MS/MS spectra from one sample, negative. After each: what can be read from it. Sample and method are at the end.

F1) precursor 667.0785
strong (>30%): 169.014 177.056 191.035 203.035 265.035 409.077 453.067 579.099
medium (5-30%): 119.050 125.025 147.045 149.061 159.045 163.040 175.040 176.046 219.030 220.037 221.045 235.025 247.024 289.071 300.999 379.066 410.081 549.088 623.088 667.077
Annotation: Likely formula C27H24O20 ([M-H]-, ion C27H23O20-). Energy setting: 27.5.
Assigned peaks: m/z 667.077 C27H23O20- (precursor); m/z 623.088 C26H23O18- loss of CO2; m/z 579.099 C25H23O16- loss of C2O4; m/z 453.067 C19H17O13-; m/z 409.077 C18H17O11-; m/z 265.035 C12H9O7-; m/z 247.024 C12H7O6-; m/z 235.025 C11H7O6-; m/z 221.045 C11H9O5-; m/z 219.030 C11H7O5-; m/z 203.035 C11H7O4-; m/z 191.035 C10H7O4-; m/z 177.056 C10H9O3-; m/z 175.040 C10H7O3-; m/z 169.014 C7H5O5-; m/z 163.040 C9H7O3-; m/z 159.045 C10H7O2-; m/z 149.061 C9H9O2-; m/z 147.045 C9H7O2-; m/z 125.025 C6H5O3-; m/z 119.050 C8H7O-

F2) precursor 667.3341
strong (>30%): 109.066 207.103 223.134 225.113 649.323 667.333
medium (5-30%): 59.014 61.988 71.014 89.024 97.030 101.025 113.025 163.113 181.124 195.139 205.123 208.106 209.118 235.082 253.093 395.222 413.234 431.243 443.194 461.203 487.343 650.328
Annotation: Likely formula C34H52O13 ([M-H]-, ion C34H51O13-). Energy setting: 27.5.
Assigned peaks: m/z 667.333 C34H51O13- (precursor); m/z 649.323 C34H49O12- loss of H2O; m/z 487.343 C30H47O5-; m/z 461.203 C21H33O11-; m/z 443.194 C21H31O10-; m/z 413.234 C25H33O5-; m/z 395.222 C25H31O4-; m/z 253.093 C9H17O8-; m/z 235.082 C9H15O7-; m/z 225.113 C12H17O4-; m/z 223.134 C13H19O3-; m/z 209.118 C12H17O3-; m/z 207.103 C12H15O3-; m/z 205.123 C13H17O2-; m/z 195.139 C12H19O2-; m/z 181.124 C11H17O2-; m/z 163.113 C11H15O-; m/z 113.025 C5H5O3-; m/z 109.066 C7H9O-; m/z 101.025 C4H5O3-; m/z 97.030 C5H5O2-; m/z 89.024 C3H5O3-; m/z 71.014 C3H3O2-; m/z 59.014 C2H3O2-

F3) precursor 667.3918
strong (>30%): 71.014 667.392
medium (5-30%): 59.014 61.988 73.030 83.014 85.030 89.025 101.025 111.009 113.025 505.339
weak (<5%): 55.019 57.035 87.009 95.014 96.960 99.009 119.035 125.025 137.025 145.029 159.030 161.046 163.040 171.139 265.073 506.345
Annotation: The ion is C32H59O14-. Energy setting: 27.5.
Assigned peaks: m/z 667.392 C32H59O14- (precursor); m/z 505.339 C26H49O9-; m/z 265.073 C13H13O6-; m/z 171.139 C10H19O2-; m/z 163.040 C9H7O3-; m/z 161.046 C6H9O5-; m/z 159.030 C6H7O5-; m/z 145.029 C9H5O2-; m/z 137.025 C7H5O3-; m/z 125.025 C6H5O3-; m/z 119.035 C4H7O4-; m/z 113.025 C5H5O3-; m/z 111.009 C5H3O3-; m/z 101.025 C4H5O3-; m/z 99.009 C4H3O3-; m/z 95.014 C5H3O2-; m/z 89.025 C3H5O3-; m/z 87.009 C3H3O3-; m/z 85.030 C4H5O2-; m/z 83.014 C4H3O2-; m/z 73.030 C3H5O2-; m/z 71.014 C3H3O2-; m/z 59.014 C2H3O2-; m/z 57.035 C3H5O-; m/z 55.019 C3H3O-

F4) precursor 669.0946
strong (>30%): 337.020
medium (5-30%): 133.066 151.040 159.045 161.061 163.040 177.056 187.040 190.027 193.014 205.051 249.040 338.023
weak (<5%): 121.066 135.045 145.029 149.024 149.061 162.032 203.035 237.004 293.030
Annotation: Likely formula C27H26O20 ([M-H]-, ion C27H25O20-). Energy setting: 27.5.
Assigned peaks: m/z 337.020 C14H9O10-; m/z 249.040 C12H9O6-; m/z 205.051 C11H9O4-; m/z 193.014 C9H5O5-; m/z 187.040 C11H7O3-; m/z 177.056 C10H9O3-; m/z 163.040 C9H7O3-; m/z 161.061 C10H9O2-; m/z 159.045 C10H7O2-; m/z 151.040 C8H7O3-; m/z 133.066 C9H9O-
Ranked candidates for C27H26O20 [M-H]-: O=C(O)CC(C(=O)OCC1OC(OC(=O)c2cc(O)c(O)c(O)c2)C(O)C(O)C1O)C1c2c(cc(O)c(O)c2O)C(=O)OC1C(=O)O, p=6%; O=C(O)CC(C(=O)OC1C(O)C(CO)OC(OC(=O)c2cc(O)c(O)c(O)c2)C1O)C1c2c(cc(O)c(O)c2O)C(=O)OC1C(=O)O, p=5%; O=C(O)CC(C(=O)OC1C(CO)OC(OC(=O)c2cc(O)c(O)c(O)c2)C(O)C1O)C1c2c(cc(O)c(O)c2O)C(=O)OC1C(=O)O, p=3%; not listed, p=86%

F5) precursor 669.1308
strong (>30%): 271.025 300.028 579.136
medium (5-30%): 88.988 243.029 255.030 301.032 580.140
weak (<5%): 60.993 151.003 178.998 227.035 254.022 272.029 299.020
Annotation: The ion is C28H29O19-. Likely class: Flavonoids. Energy setting: 27.5.
Assigned peaks: m/z 579.136 C26H27O15- loss of C2H2O4; m/z 300.028 C15H8O7-•; m/z 88.988 C2HO4-; m/z 60.993 CHO3-

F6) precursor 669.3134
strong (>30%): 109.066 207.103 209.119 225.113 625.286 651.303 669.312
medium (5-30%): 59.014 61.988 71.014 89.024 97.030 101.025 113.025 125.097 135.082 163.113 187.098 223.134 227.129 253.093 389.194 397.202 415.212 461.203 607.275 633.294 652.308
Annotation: The ion is best explained as C33H49O14-. Energy setting: 27.5.
Assigned peaks: m/z 669.312 C33H49O14- (precursor); m/z 651.303 C33H47O13- loss of H2O; m/z 633.294 C33H45O12- loss of 2 H2O; m/z 625.286 C31H45O13- loss of C2H4O; m/z 607.275 C31H43O12- loss of C2H6O2; m/z 461.203 C21H33O11-; m/z 415.212 C24H31O6-; m/z 397.202 C24H29O5-; m/z 253.093 C9H17O8-; m/z 227.129 C12H19O4-; m/z 225.113 C12H17O4-; m/z 223.134 C13H19O3-; m/z 209.119 C12H17O3-; m/z 207.103 C12H15O3-; m/z 187.098 C9H15O4-; m/z 163.113 C11H15O-; m/z 135.082 C9H11O-; m/z 125.097 C8H13O-; m/z 113.025 C5H5O3-; m/z 109.066 C7H9O-; m/z 101.025 C4H5O3-; m/z 97.030 C5H5O2-; m/z 89.024 C3H5O3-; m/z 71.014 C3H3O2-; m/z 59.014 C2H3O2-

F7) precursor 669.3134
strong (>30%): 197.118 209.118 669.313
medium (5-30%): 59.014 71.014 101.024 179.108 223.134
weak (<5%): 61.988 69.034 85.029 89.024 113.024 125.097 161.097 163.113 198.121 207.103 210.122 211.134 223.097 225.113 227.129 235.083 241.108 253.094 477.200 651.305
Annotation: Tentative composition C33H49O14-. Energy setting: 27.5.
Assigned peaks: m/z 669.313 C33H49O14- (precursor); m/z 651.305 C33H47O13- loss of H2O; m/z 253.094 C9H17O8-; m/z 241.108 C12H17O5-; m/z 225.113 C12H17O4-; m/z 223.134 C13H19O3-; m/z 223.097 C12H15O4-; m/z 211.134 C12H19O3-; m/z 209.118 C12H17O3-; m/z 207.103 C12H15O3-; m/z 197.118 C11H17O3-; m/z 179.108 C11H15O2-; m/z 113.024 C5H5O3-; m/z 101.024 C4H5O3-; m/z 89.024 C3H5O3-; m/z 85.029 C4H5O2-; m/z 71.014 C3H3O2-; m/z 69.034 C4H5O-; m/z 59.014 C2H3O2-

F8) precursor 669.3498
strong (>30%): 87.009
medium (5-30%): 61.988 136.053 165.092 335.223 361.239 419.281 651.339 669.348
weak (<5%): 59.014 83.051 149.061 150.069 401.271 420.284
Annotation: Tentative composition C34H53O13-. Energy setting: 27.5.
Assigned peaks: m/z 669.348 C34H53O13- (precursor); m/z 651.339 C34H51O12- loss of H2O; m/z 419.281 C25H39O5-; m/z 361.239 C22H33O4-; m/z 335.223 C20H31O4-; m/z 165.092 C10H13O2-; m/z 136.053 C8H8O2-•; m/z 87.009 C3H3O3-

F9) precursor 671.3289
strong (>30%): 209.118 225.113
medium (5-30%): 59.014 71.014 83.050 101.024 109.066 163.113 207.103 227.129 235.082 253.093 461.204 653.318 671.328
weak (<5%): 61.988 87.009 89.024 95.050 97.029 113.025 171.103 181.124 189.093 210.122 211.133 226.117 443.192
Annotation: Tentative composition C33H51O14-. Energy setting: 27.5.
Assigned peaks: m/z 671.328 C33H51O14- (precursor); m/z 653.318 C33H49O13- loss of H2O; m/z 461.204 C21H33O11-; m/z 443.192 C21H31O10-; m/z 253.093 C9H17O8-; m/z 235.082 C9H15O7-; m/z 227.129 C12H19O4-; m/z 225.113 C12H17O4-; m/z 209.118 C12H17O3-; m/z 207.103 C12H15O3-; m/z 171.103 C9H15O3-; m/z 163.113 C11H15O-; m/z 109.066 C7H9O-; m/z 101.024 C4H5O3-; m/z 83.050 C5H7O-; m/z 71.014 C3H3O2-; m/z 59.014 C2H3O2-

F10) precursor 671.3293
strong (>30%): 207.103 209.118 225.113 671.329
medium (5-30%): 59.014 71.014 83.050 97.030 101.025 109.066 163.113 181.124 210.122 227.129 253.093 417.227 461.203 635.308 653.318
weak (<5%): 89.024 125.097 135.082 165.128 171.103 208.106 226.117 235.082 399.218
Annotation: Tentative composition C33H51O14-. Energy setting: 27.5.
Assigned peaks: m/z 671.329 C33H51O14- (precursor); m/z 653.318 C33H49O13- loss of H2O; m/z 635.308 C33H47O12- loss of 2 H2O; m/z 461.203 C21H33O11-; m/z 399.218 C24H31O5-; m/z 253.093 C9H17O8-; m/z 227.129 C12H19O4-; m/z 225.113 C12H17O4-; m/z 209.118 C12H17O3-; m/z 207.103 C12H15O3-; m/z 181.124 C11H17O2-; m/z 171.103 C9H15O3-; m/z 163.113 C11H15O-; m/z 109.066 C7H9O-; m/z 101.025 C4H5O3-; m/z 97.030 C5H5O2-; m/z 89.024 C3H5O3-; m/z 83.050 C5H7O-; m/z 71.014 C3H3O2-; m/z 59.014 C2H3O2-

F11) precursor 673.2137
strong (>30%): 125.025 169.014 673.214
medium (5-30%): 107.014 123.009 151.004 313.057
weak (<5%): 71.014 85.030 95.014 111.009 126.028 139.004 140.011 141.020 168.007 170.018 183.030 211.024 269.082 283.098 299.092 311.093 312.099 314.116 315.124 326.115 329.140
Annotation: Likely formula C33H38O15 ([M-H]-, ion C33H37O15-). Energy setting: 27.5.
Assigned peaks: m/z 673.214 C33H37O15- (precursor); m/z 329.140 C19H21O5-; m/z 313.057 C13H13O9-; m/z 311.093 C18H15O5-; m/z 269.082 C16H13O4-; m/z 169.014 C7H5O5-; m/z 125.025 C6H5O3-; m/z 71.014 C3H3O2-

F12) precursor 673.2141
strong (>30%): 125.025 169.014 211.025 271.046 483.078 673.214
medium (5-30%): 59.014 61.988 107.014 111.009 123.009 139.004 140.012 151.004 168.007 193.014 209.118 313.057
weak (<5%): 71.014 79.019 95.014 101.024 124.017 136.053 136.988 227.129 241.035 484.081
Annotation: Likely formula C33H38O15 ([M-H]-, ion C33H37O15-). Energy setting: 27.5.
Assigned peaks: m/z 673.214 C33H37O15- (precursor); m/z 483.078 C20H19O14-; m/z 313.057 C13H13O9-; m/z 271.046 C11H11O8-; m/z 211.025 C9H7O6-; m/z 209.118 C12H17O3-; m/z 193.014 C9H5O5-; m/z 169.014 C7H5O5-; m/z 168.007 C7H4O5-•; m/z 125.025 C6H5O3-; m/z 111.009 C5H3O3-; m/z 101.024 C4H5O3-; m/z 95.014 C5H3O2-; m/z 71.014 C3H3O2-; m/z 59.014 C2H3O2-

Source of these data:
Study organism: Syzygium hancei
Mass spectrometer: Q Exactive
Project: Reference metabolome of Syzygium hancei, several tissues, redundant spectra removed
